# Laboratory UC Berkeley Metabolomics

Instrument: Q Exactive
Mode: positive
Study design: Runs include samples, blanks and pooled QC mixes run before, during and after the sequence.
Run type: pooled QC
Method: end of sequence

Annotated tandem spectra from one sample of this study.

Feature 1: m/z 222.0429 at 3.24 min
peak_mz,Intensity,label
58.0656,1,
63.9811,1,
73.0286,3,
75.9259,1,
80.0497,8,C5H6N+
81.0530,1,
89.0597,2,
90.9766,2,
91.0540,1,
93.0574,2,
107.0604,11,C6H7N2+
108.0443,3,C6H6NO+
108.0637,1,
113.9639,3,
115.0059,15,C4H4ClN2+
117.0030,2,
138.0959,1,
141.9589,3,
155.9749,1,
156.9828,2,
158.0712,2,C9H8N3+ (loss of CHClO)
159.0792,2,
159.9693,1,
177.9568,1,
178.1225,2,
185.2374,1,
186.0665,43,C10H8N3O+ (loss of HCl)
187.0747,19,C10H9N3O+•
188.0773,2,
200.9724,1,
222.0429,100,precursor
ID: Tentative composition C10H9ClN3O+.

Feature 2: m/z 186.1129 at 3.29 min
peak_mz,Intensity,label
55.9348,21,
70.0654,6,
72.0811,6,
81.0701,10,C6H9+
84.9599,9,
86.0602,10,
88.9685,5,
90.9479,10,
95.0856,5,C7H11+ (loss of C2H5NO3)
98.0967,8,
100.9670,5,
105.9348,24,
109.0649,21,C7H9O+ (loss of C2H7NO2)
115.1234,5,
115.9546,5,
116.9520,10,
117.9599,5,
118.9429,9,
118.9677,5,
119.9755,12,
123.0808,10,C8H11O+ (loss of CH5NO2)
123.9458,9,
126.0552,7,
126.0916,63,
127.0952,5,
128.9510,21,
134.9631,5,
135.9460,12,
146.0304,5,
146.9617,7,
154.0863,100,C8H12NO2+ (loss of CH4O)
155.0900,16,
163.9402,43,
163.9651,5,
181.9514,15,
186.1131,6,precursor
ID: Ion formula C9H16NO3+; adduct and structure open. Another ion of the same compound would help confirm this.

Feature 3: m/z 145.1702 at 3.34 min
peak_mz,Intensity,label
55.0547,2,
58.0656,6,C3H8N+ (loss of C5H13N)
62.9294,4,
72.0810,5,C4H10N+ (loss of C4H11N)
84.9598,15,
85.0287,3,
85.9633,2,
86.0600,2,
97.0077,2,
99.0442,10,
100.0759,3,
100.1121,100,C6H14N+ (loss of C2H7N)
101.1156,6,
102.0913,2,
103.9557,6,
104.0087,4,
105.9540,3,
112.9099,3,
118.0352,3,
118.9674,2,
121.9664,20,
122.0194,57,
123.9647,8,
124.0151,7,
127.0392,3,
128.0195,3,
134.9718,3,
145.1703,4,precursor
ID: C8H21N2+; most likely C8H20N2 as [M+H]+. No structure assigned. Likely class: Organonitrogen compounds.

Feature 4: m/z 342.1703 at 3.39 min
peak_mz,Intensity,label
51.9040,3,
58.0656,100,C3H8N+
80.9479,4,
83.8714,4,
87.0441,11,C4H7O2+
89.0597,12,
90.9767,5,
93.0185,4,
101.9484,4,
102.0914,8,C5H12NO+
105.0339,4,C7H5O+
111.0708,4,
133.0863,7,
148.9587,4,
188.9853,3,
196.0849,7,
224.1069,6,C15H14NO+
252.1019,28,C16H14NO2+ (loss of C4H10O2)
253.1032,4,
270.1122,21,C16H16NO3+ (loss of C4H8O)
271.1166,4,
298.1439,77,C18H20NO3+ (loss of C2H4O)
299.1473,15,
316.0323,4,
324.1590,9,C20H22NO3+ (loss of H2O)
327.2011,4,
342.1703,51,precursor
ID: Ion formula C20H24NO4+; adduct and structure open.

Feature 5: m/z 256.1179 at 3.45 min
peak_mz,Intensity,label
64.0743,2,
83.9526,2,
87.0440,24,C4H7O2+
89.0596,19,C4H9O2+
91.8868,3,
133.0863,8,C6H13O3+
138.0553,76,C7H8NO2+
139.0589,5,
140.0686,3,
168.9613,2,
172.0528,2,
189.1901,2,
224.0917,100,C11H14NO4+ (loss of CH4O)
225.0950,13,
238.1083,4,
239.1491,13,
256.1177,3,precursor
ID: C12H18NO5+; most likely C12H17NO5 as [M+H]+. No structure assigned.

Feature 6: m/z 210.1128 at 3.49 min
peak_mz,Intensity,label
51.0361,5,
53.0694,5,
55.0709,5,
59.0496,8,C3H7O+
73.0286,6,C3H5O2+
80.9480,26,
87.0441,42,C4H7O2+
88.8754,6,
89.0597,16,
94.8864,6,
95.0858,7,C7H11+
101.0598,13,C5H9O2+
101.9015,6,
105.0335,14,C7H5O+
107.0858,6,C8H11+
109.0650,11,C7H9O+
109.9753,6,
119.0855,9,C9H11+ (loss of C2H5NO3)
135.1172,10,C10H15+ (loss of CHNO3)
146.0301,13,
149.0599,18,C9H9O2+ (loss of C2H7NO)
150.0918,8,C9H12NO+ (loss of C2H4O2)
151.0393,15,C8H7O3+ (loss of C3H9N)
175.0963,17,
175.1478,8,
178.0866,43,C10H12NO2+ (loss of CH4O)
192.1021,34,C11H14NO2+ (loss of H2O)
195.1232,12,
210.1127,100,precursor
ID: Ion formula C11H16NO3+; adduct and structure open.

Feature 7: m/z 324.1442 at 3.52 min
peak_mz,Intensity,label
50.9750,3,
58.0655,7,C3H8N+
97.1006,4,C7H13+
115.9311,3,
121.9921,4,
137.8220,3,
137.9158,3,
176.1072,10,C11H14NO+
186.8721,4,
194.0820,5,C10H12NO3+
204.1020,7,C12H14NO2+
222.1125,16,C12H16NO3+
232.0960,5,
241.8648,4,
267.9370,4,
290.1538,14,
292.1180,55,C15H18NO5+ (loss of CH4O)
303.1790,5,
306.1335,14,C16H20NO5+ (loss of H2O)
308.1637,9,
324.1442,100,precursor
ID: Ion formula C16H22NO6+; adduct and structure open.

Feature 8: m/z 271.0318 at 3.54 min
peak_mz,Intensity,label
68.0498,2,
92.0494,22,C6H6N+
108.0445,34,C6H6NO+
109.0479,3,
116.0278,4,C3H6N3S+
156.0115,100,C6H6NO2S+
157.0149,6,
158.0072,3,
271.0318,11,precursor
ID: Level 2: sulfamethizole | C9H10N4O2S2 | [M+H]+ | Cc1nnc(NS(=O)(=O)c2ccc(N)cc2)s1. Class: Benzenoids > Benzene and substituted derivatives.

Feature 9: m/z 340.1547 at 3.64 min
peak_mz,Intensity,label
58.0656,24,C3H8N+
59.9079,2,
64.9777,2,
84.0809,3,C5H10N+
90.9766,10,
91.8888,3,
92.0202,2,
152.8543,2,
180.9053,2,
193.0654,11,C14H9O+
194.9960,2,
215.0863,5,C17H11+
221.9425,2,
231.0803,10,C17H11O+
232.0838,3,
233.0599,25,
233.0963,8,C17H13O+
233.8475,2,
234.0626,5,
247.0753,10,C17H11O2+ (loss of C3H11NO2)
248.0272,2,
259.0754,23,C18H11O2+ (loss of C2H11NO2)
260.0783,4,
277.0860,18,C18H13O3+ (loss of C2H9NO)
278.0888,3,
322.1437,36,C20H20NO3+ (loss of H2O)
323.1468,9,
340.1545,100,precursor
ID: C20H22NO4+; most likely C20H21NO4 as [M+H]+. No structure assigned.

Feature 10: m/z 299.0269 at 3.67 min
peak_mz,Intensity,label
52.9330,6,
60.0729,7,
61.9034,7,
65.0388,8,C5H5+
66.8943,6,
68.9479,6,
70.0649,7,C4H8N+
82.8976,7,
82.9625,7,H3OS2+
87.0441,30,C4H7O2+
89.0598,70,
93.0336,19,C6H5O+
116.0279,26,C3H6N3S+
120.0446,20,C7H6NO+
133.0864,43,
136.0398,24,C7H6NO2+
138.0552,8,C7H8NO2+
148.0507,29,C7H6N3O+
149.0548,8,
152.0160,8,C7H6NOS+
177.1121,18,
184.0066,100,C7H6NO3S+
185.2125,8,
186.9126,14,
283.1754,28,
299.0269,28,precursor
ID: C10H11N4O3S2+; most likely C10H10N4O3S2 as [M+H]+. No structure assigned. Likely class: Benzene and substituted derivatives.
Possible structures for C10H10N4O3S2 [M+H]+ (probability): Cc1nnc(NS(=O)(=O)c2ccc(NC=O)cc2)s1 (in silico): 16%; CN(c1nncs1)S(=O)(=O)c1ccc(NC=O)cc1 (in silico): 4%; not listed: 80%

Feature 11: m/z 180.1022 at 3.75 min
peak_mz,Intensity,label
108.0809,1,C7H10N+ (loss of C3H4O2)
111.9686,1,
134.0967,1,C9H12N+ (loss of CH2O2)
136.1124,1,C9H14N+ (loss of CO2)
162.0913,13,C10H12NO+ (loss of H2O)
163.0946,1,
180.1021,100,precursor
ID: C10H14NO2+; most likely C10H13NO2 as [M+H]+. No structure assigned.

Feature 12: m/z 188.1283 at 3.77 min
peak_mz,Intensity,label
55.0548,8,C4H7+
62.9823,11,
69.0702,7,C5H9+
72.0811,13,
83.0858,23,C6H11+
93.0702,15,C7H9+ (loss of C2H9NO3)
98.0506,7,
104.9133,5,
107.0857,8,C8H11+ (loss of CH7NO3)
111.0806,100,C7H11O+ (loss of C2H7NO2)
112.0842,12,
125.0964,87,C8H13O+ (loss of CH5NO2)
127.0212,6,
132.9455,5,
148.0193,8,
149.0235,7,
149.0455,12,
153.0914,38,C9H13O2+ (loss of H2O + NH3)
161.8730,6,
164.9836,8,
166.0294,7,
167.0562,9,
171.1019,11,C9H15O3+ (loss of NH3)
ID: C9H18NO3+; most likely C9H14O3 as [M+NH4]+. No structure assigned.
Possible structures for C9H14O3 [M+NH4]+ (probability): 5-acetyl-4,4,5-trimethyloxolan-2-one, CC(=O)C1(C)OC(=O)CC1(C)C: 6%; 7-acetyl-7-methyloxepan-2-one, CC(=O)C1(C)CCCCC(=O)O1: 4%; not listed: 90%

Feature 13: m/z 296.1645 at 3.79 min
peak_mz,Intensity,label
53.9238,2,
55.9906,1,
58.0656,2,C3H8N+
59.0496,2,C3H7O+
73.0287,2,C3H5O2+
80.9481,2,
81.9840,2,
87.0441,5,C4H7O2+
89.0599,1,
90.9767,6,
91.0543,3,C7H7+
120.8648,2,
127.9374,1,
138.9509,2,
153.0796,2,
162.9778,1,
181.1754,2,
191.0860,7,C15H11+
193.1017,5,C15H13+
203.0858,2,C16H11+ (loss of C3H11NO2)
205.1017,14,C16H13+ (loss of C3H9NO2)
206.1047,4,
207.1168,3,C16H15+ (loss of C3H7NO2)
217.1015,17,C17H13+ (loss of C2H9NO2)
218.1044,3,
219.1162,8,C17H15+ (loss of C2H7NO2)
220.1209,2,
229.1019,5,C18H13+ (loss of CH9NO2)
235.1121,16,C17H15O+ (loss of C2H7NO)
236.1156,3,
247.1120,6,C18H15O+ (loss of CH7NO)
250.1072,4,
277.1783,2,
278.1544,3,C19H20NO+ (loss of H2O)
296.1646,100,precursor
ID: C19H22NO2+; most likely C19H21NO2 as [M+H]+. No structure assigned.

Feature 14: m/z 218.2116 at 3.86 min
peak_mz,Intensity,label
57.0703,2,C4H9+
70.0654,2,
71.0858,1,C5H11+
82.9450,3,
85.9507,1,
87.0441,1,C4H7O2+
87.0838,1,
88.0758,10,
89.1074,1,
90.9768,2,
98.9797,1,
102.0913,3,
106.0863,8,
113.0597,1,
128.9511,1,
137.0962,2,
165.0917,1,
176.9720,2,
183.1019,1,
185.0824,3,
200.2011,5,C12H26NO+ (loss of H2O)
201.1124,2,
218.2115,100,precursor
ID: Ion formula C12H28NO2+; adduct and structure open.

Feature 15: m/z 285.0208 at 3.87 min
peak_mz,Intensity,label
68.0498,3,C4H6N+
92.0494,28,C6H6N+
108.0444,44,C6H6NO+
109.0478,3,
110.0601,3,C6H8NO+
130.0169,4,C4H5ClN3+
156.0114,100,C6H6NO2S+
157.0149,5,
158.0072,2,
285.0206,8,precursor
ID: Putatively Sulfachloropyridazine (C10H9ClN4O2S, [M+H]+): Nc1ccc(S(=O)(=O)Nc2ccc(Cl)nn2)cc1 Ambiguous: Sulfaclozine (Nc1ccc(S(=O)(=O)Nc2cncc(Cl)n2)cc1) fits too. Belongs to Benzene and substituted derivatives.

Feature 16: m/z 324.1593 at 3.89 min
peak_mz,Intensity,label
58.0656,100,C3H8N+
59.0690,3,
84.0810,9,C5H10N+
91.0543,2,
91.8888,2,
102.0915,5,C5H12NO+
190.9108,2,
207.0810,7,C15H11O+
217.1018,7,C17H13+
234.1285,3,
245.0970,2,
261.0917,6,C18H13O2+ (loss of C2H9NO)
280.1700,24,C19H22NO+ (loss of CO2)
281.1733,4,
306.1490,24,C20H20NO2+ (loss of H2O)
307.1523,4,
308.1653,6,
311.2278,2,
324.1596,30,precursor
ID: C20H22NO3+; most likely C20H21NO3 as [M+H]+. No structure assigned.
Possible structures for C20H21NO3 [M+H]+ (probability): CN(C)CCC=C1c2ccccc2COc2ccc(C(=O)O)cc21: 40%; not listed: 60%

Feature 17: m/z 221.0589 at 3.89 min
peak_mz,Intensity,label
73.0288,1,
90.9766,12,
107.0604,1,
108.0684,3,
159.0791,1,
169.0634,2,
178.1229,1,
185.0826,17,C10H9N4+ (loss of HCl)
186.0904,41,C10H10N4+•
187.0941,3,
221.0589,100,precursor
ID: C10H10ClN4+; most likely C10H9ClN4 as [M+H]+. No structure assigned.
Possible structures for C10H9ClN4 [M+H]+ (probability): 4-N-(5-chloropyrimidin-2-yl)benzene-1,4-diamine, Nc1ccc(Nc2ncc(Cl)cn2)cc1: 27%; Nc1ccc(Nc2nccc(Cl)n2)cc1 (in silico): 12%; 4-N-(6-chloropyridazin-3-yl)benzene-1,4-diamine, Nc1ccc(Nc2ccc(Cl)nn2)cc1: 3%; not listed: 58%

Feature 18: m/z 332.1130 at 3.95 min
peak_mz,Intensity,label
128.9538,9,
149.0602,3,
282.0761,2,
300.0868,100,C16H14NO5+ (loss of CH4O)
301.0901,18,
318.0973,83,C16H16NO6+ (loss of CH2)
319.1009,15,
332.1125,5,precursor
ID: Ion formula C17H18NO6+; adduct and structure open.
